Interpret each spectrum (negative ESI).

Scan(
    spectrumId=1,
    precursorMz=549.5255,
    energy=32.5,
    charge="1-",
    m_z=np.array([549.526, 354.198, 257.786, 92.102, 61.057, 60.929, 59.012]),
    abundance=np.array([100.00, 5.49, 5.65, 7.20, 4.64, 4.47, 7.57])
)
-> No annotation. Retention 3.2 min.

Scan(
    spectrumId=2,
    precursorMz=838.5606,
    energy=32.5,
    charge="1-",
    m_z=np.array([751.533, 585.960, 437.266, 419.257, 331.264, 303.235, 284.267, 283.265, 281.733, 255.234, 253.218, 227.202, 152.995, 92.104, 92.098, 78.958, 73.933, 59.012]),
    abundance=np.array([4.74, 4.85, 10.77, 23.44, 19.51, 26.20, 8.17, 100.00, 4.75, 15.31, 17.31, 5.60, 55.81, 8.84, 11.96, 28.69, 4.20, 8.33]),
    ion=["", "", "C21H42O7P-", "C21H40O6P-", "C22H35O2-", "", "", "C18H35O2-", "", "", "C16H29O2-", "C14H27O2-", "C3H6O5P-", "", "", "", "", ""]
)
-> C46H81NO10P-; most likely C46H82NO10P as [M-H]-. No structure assigned. Likely class: Glycerophospholipids. Confidence 0.93. Retention 3.2 min.

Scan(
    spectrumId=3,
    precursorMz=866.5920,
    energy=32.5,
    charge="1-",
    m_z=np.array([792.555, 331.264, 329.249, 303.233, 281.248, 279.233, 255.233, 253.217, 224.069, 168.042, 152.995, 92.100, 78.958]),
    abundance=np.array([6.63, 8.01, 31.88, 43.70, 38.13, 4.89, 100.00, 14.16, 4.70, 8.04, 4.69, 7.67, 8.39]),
    ion=["C45H79NO8P- (C3H6O2 lost)", "C22H35O2-", "C22H33O2-", "C20H31O2-", "C18H33O2-", "C18H31O2-", "C16H31O2-", "C16H29O2-", "C7H15NO5P-", "C4H11NO4P-", "", "", ""]
)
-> Fragments are those of a phosphatidylcholine. Mass fits PC 38:5, C46H82NO8P, as [M+CH3COO]-. Retention 3.2 min.

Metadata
Sample origin: Homo sapiens
Acquired on: Thermo Q Exactive Orbitrap
Run details: strain: A375; material: melanoma cells; method: negative ion mode, C18 reversed phase; extract: methanol; chromatography: Reversed phase; Phenomenex Kinetex C18 (30 x 2.1mm,1.7 um)
Data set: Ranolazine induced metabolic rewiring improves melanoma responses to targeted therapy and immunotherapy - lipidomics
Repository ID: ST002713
